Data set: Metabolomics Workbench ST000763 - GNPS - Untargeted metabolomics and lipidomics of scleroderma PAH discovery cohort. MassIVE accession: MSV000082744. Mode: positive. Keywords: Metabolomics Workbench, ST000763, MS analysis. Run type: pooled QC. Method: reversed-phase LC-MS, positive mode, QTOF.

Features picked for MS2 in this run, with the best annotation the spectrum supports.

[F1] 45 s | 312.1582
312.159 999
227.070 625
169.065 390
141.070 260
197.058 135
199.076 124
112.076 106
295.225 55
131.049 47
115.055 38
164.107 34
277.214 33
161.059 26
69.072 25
Ion formula C19H22NO3+; adduct and structure open. Class: Benzodioxoles.
Peaks:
112.076 = C6H10NO+
115.055 = C9H7+
131.049 = C9H7O+
141.070 = C11H9+
161.059 = C10H9O2+
164.107 = C10H14NO+
169.065 = C12H9O+
199.076 = C13H11O2+
227.070 = C14H11O3+ (loss of C5H11N)
312.159 = C19H22NO3+ (precursor)

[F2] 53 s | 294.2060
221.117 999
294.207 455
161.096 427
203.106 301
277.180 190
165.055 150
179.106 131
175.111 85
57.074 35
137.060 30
Ion formula C17H28NO3+; adduct and structure open. Class: Benzene and substituted derivatives.
Peaks:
161.096 = C11H13O+
165.055 = C9H9O3+
175.111 = C12H15O+
179.106 = C11H15O2+
221.117 = C13H17O3+ (loss of C4H11N)
277.180 = C17H25O3+ (loss of NH3)
294.207 = C17H28NO3+ (precursor)

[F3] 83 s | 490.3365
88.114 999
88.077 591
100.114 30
Unassigned.

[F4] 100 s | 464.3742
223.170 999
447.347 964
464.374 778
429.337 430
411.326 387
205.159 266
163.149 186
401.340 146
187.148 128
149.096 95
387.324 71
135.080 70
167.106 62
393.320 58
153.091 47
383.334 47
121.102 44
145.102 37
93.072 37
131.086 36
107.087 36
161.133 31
Tentative composition C28H50NO4+.
Peaks:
121.102 = C9H13+
135.080 = C9H11O+
149.096 = C10H13O+
153.091 = C9H13O2+
163.149 = C12H19+
167.106 = C10H15O2+
187.148 = C14H19+
205.159 = C14H21O+
223.170 = C14H23O2+
383.334 = C27H43O+ (loss of CH7NO3)
401.340 = C27H45O2+ (loss of CH5NO2)
411.326 = C28H43O2+ (loss of 2 H2O + NH3)
429.337 = C28H45O3+ (loss of H2O + NH3)
447.347 = C28H47O4+ (loss of NH3)
464.374 = C28H50NO4+ (precursor)

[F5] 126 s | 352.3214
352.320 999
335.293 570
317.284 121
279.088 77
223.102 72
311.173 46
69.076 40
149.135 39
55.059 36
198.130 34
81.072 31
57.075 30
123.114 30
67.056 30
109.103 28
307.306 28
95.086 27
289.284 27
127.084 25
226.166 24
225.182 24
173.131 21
Ion formula C22H42NO2+; adduct and structure open.
Peaks:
95.086 = C7H11+
317.284 = C22H37O+ (loss of H2O + NH3)
335.293 = C22H39O2+ (loss of NH3)
352.320 = C22H42NO2+ (precursor)

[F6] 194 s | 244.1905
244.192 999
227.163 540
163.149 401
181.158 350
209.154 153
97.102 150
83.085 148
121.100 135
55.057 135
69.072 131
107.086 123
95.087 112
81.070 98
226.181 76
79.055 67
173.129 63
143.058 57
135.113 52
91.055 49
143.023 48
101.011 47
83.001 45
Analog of Brassylic acid (O=C(O)CCCCCCCCCCCC(=O)O); mass difference -0.9840, +HN -O. So [M+H]+ of C13H25NO3. The formula is firmer than the structure.
Peaks:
79.055 = C6H7+
81.070 = C6H9+
83.085 = C6H11+
91.055 = C7H7+
97.102 = C7H13+
107.086 = C8H11+
163.149 = C12H19+ (loss of CH7NO3)
181.158 = C12H21O+ (loss of CH5NO2)
209.154 = C13H21O2+ (loss of H2O + NH3)
226.181 = C13H24NO2+ (loss of H2O)
227.163 = C13H23O3+ (loss of NH3)
244.192 = C13H26NO3+ (precursor)

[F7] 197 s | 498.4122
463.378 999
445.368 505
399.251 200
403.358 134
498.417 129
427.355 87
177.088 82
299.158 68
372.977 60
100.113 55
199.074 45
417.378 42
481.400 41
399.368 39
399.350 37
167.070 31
C29H56NO5+; most likely C29H52O5 as [M+NH4]+. No structure assigned.
Peaks:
403.358 = C27H47O2+ (loss of C2H9NO3)
427.355 = C29H47O2+ (loss of H9NO3)
445.368 = C29H49O3+ (loss of 2 H2O + NH3)
463.378 = C29H51O4+ (loss of H2O + NH3)
498.417 = C29H56NO5+ (precursor)

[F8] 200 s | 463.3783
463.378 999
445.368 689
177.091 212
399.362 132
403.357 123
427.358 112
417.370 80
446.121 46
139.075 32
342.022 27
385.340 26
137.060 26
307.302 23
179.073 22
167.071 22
Ion formula C29H51O4+; adduct and structure open.
Peaks:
177.091 = C11H13O2+
399.362 = C28H47O+ (loss of CH2O2 + H2O)
403.357 = C27H47O2+ (loss of C2H4O2)
427.358 = C29H47O2+ (loss of 2 H2O)
445.368 = C29H49O3+ (loss of H2O)
463.378 = C29H51O4+ (precursor)

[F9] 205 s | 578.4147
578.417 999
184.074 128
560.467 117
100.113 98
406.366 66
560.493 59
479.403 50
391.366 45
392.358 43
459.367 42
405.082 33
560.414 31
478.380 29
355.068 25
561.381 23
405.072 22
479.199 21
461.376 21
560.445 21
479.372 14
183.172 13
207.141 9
Lipid: LPC 22:1 (C30H60NO7P, [M+H]+).
Peaks:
100.113 = C6H14N+
184.074 = C5H15NO4P+
406.366 = C26H48NO2+
461.376 = C26H54O4P+
578.417 = C30H61NO7P+ (precursor)

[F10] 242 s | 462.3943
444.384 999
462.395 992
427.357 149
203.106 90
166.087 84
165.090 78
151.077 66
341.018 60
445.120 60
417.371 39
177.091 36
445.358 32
Tentative composition C29H52NO3+.
Peaks:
166.087 = C9H12NO2+
203.106 = C13H15O2+
427.357 = C29H47O2+ (loss of H2O + NH3)
444.384 = C29H50NO2+ (loss of H2O)
462.395 = C29H52NO3+ (precursor)

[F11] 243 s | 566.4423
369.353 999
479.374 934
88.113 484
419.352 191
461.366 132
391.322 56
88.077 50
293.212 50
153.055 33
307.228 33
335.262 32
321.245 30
Ion formula C33H60NO6+; adduct and structure open. Class: Steroids and steroid derivatives.
Peaks:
293.212 = C18H29O3+
369.353 = C27H45+
391.322 = C25H43O3+
419.352 = C27H47O3+
479.374 = C29H51O5+ (loss of C4H9NO)

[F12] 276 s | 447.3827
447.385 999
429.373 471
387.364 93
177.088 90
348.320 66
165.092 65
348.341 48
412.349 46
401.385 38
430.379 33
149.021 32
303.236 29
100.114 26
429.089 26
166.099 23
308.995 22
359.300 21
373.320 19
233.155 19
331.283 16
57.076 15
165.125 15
C29H51O3+; most likely C29H50O3 as [M+H]+. No structure assigned.
Peaks:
165.092 = C10H13O2+
233.155 = C15H21O2+
387.364 = C27H47O+ (loss of C2H4O2)
429.373 = C29H49O2+ (loss of H2O)
447.385 = C29H51O3+ (precursor)
Chance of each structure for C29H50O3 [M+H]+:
Tocopherylquinone, CC1=C(C)C(=O)C(CCC(C)(O)CCCC(C)CCCC(C)CCCC(C)C)=C(C)C1=O: 0.47
something else: 0.53

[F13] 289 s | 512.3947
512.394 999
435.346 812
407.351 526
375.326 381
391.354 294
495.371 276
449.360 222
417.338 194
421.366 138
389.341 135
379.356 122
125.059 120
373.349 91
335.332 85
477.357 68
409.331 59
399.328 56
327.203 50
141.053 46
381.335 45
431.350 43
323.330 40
C29H54NO6+; most likely C29H50O6 as [M+NH4]+. No structure assigned.
Peaks:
323.330 = C22H43O+
335.332 = C23H43O+
375.326 = C25H43O2+
379.356 = C25H47O2+
389.341 = C26H45O2+
399.328 = C27H43O2+
407.351 = C26H47O3+
409.331 = C25H45O4+
417.338 = C27H45O3+ (loss of C2H9NO3)
431.350 = C28H47O3+ (loss of CH7NO3)
435.346 = C27H47O4+ (loss of C2H7NO2)
477.357 = C29H49O5+ (loss of H2O + NH3)
495.371 = C29H51O6+ (loss of NH3)
512.394 = C29H54NO6+ (precursor)

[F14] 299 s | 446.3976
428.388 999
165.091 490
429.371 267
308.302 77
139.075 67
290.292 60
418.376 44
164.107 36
Tentative composition C29H52NO2+. Another ion of the same compound would help confirm this.
Peaks:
139.075 = C8H11O2+
165.091 = C10H13O2+
428.388 = C29H50NO+ (loss of H2O)
429.371 = C29H49O2+ (loss of NH3)

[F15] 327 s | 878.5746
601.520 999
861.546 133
C45H85NO13P+; most likely C45H81O13P as [M+NH4]+. No structure assigned. Class: Glycerophospholipids.
Peaks:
601.520 = C39H69O4+
861.546 = C45H82O13P+ (loss of NH3)

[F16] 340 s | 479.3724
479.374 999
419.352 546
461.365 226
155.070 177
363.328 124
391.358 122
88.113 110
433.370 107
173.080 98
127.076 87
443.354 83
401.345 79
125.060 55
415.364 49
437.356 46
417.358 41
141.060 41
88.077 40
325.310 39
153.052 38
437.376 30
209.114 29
C29H51O5+; most likely C29H50O5 as [M+H]+. No structure assigned.
Peaks:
125.060 = C7H9O2+
127.076 = C7H11O2+
155.070 = C8H11O3+
173.080 = C8H13O4+
325.310 = C21H41O2+
363.328 = C24H43O2+
391.358 = C26H47O2+ (loss of C3H4O3)
419.352 = C27H47O3+ (loss of C2H4O2)
433.370 = C28H49O3+ (loss of CH2O2)
443.354 = C29H47O3+ (loss of 2 H2O)
461.365 = C29H49O4+ (loss of H2O)
479.374 = C29H51O5+ (precursor)

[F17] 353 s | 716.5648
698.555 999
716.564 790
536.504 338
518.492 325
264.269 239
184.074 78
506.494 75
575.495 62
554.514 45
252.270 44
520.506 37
C40H78NO9+; most likely C40H77NO9 as [M+H]+. No structure assigned. Class: Sphingolipids.
Peaks:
252.270 = C17H34N+
264.269 = C18H34N+
506.494 = C33H64NO2+
518.492 = C34H64NO2+
536.504 = C34H66NO3+
554.514 = C34H68NO4+
698.555 = C40H76NO8+ (loss of H2O)
716.564 = C40H78NO9+ (precursor)

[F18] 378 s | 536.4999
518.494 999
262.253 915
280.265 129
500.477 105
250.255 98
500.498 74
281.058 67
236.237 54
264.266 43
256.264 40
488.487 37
C34H66NO3+; most likely C34H65NO3 as [M+H]+. No structure assigned. Class: Sphingolipids.
Peaks:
236.237 = C16H30N+
262.253 = C18H32N+
280.265 = C18H34NO+
518.494 = C34H64NO2+ (loss of H2O)

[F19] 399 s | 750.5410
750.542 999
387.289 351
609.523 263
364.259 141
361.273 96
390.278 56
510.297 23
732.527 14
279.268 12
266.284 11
C43H77NO7P+; most likely C43H76NO7P as [M+H]+. No structure assigned. Class: Glycerophospholipids.
Peaks:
361.273 = C23H37O3+
387.289 = C25H39O3+
510.297 = C27H45NO6P+
750.542 = C43H77NO7P+ (precursor)

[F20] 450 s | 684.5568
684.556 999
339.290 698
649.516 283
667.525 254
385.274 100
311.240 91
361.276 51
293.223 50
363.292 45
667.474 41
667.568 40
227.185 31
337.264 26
Level 3: DG 40:7 | C43H70O5 | [M+NH4]+.
Peaks:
339.290 = C21H39O3+
361.276 = C23H37O3+
385.274 = C25H37O3+
684.556 = C43H74NO5+ (precursor)

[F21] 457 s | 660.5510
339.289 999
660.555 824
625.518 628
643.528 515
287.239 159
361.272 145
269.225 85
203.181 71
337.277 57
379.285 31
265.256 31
Ion formula C41H74NO5+; adduct and structure open. Class: Glycerolipids.
Peaks:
203.181 = C15H23+
287.239 = C20H31O+
339.289 = C21H39O3+
361.272 = C23H37O3+
625.518 = C41H69O4+ (loss of H2O + NH3)
643.528 = C41H71O5+ (loss of NH3)
660.555 = C41H74NO5+ (precursor)

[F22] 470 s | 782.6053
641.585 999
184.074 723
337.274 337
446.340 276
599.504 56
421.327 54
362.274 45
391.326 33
The ion is best explained as C45H85NO7P+.
Peaks:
184.074 = C5H15NO4P+
337.274 = C21H37O3+
446.340 = C24H49NO4P+
599.504 = C39H67O4+
641.585 = C43H77O3+

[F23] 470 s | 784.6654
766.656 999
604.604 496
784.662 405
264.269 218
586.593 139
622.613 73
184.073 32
Ion formula C46H90NO8+; adduct and structure open. Class: Sphingolipids.
Peaks:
264.269 = C18H34N+
586.593 = C40H76NO+
604.604 = C40H78NO2+
622.613 = C40H80NO3+
766.656 = C46H88NO7+ (loss of H2O)
784.662 = C46H90NO8+ (precursor)

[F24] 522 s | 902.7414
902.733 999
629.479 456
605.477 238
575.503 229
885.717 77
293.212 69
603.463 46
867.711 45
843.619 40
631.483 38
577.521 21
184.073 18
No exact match. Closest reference: TG 52:5 ([M+NH4]+ 870.7545), shifted by +31.9898 (+O2). Formula C55H96O8, [M+NH4]+. Most simply two more oxygens, position undetermined. The scaffold is a hypothesis.
Peaks:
293.212 = C18H29O3+
575.503 = C37H67O4+
577.521 = C37H69O4+
605.477 = C37H65O6+
629.479 = C39H65O6+
867.711 = C55H95O7+ (loss of H2O + NH3)
885.717 = C55H97O8+ (loss of NH3)

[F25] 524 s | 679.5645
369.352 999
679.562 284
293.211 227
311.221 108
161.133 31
Ion formula C45H75O4+; adduct and structure open. Class: Steroids and steroid derivatives.
Peaks:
293.211 = C18H29O3+
311.221 = C18H31O4+
369.352 = C27H45+
679.562 = C45H75O4+ (precursor)
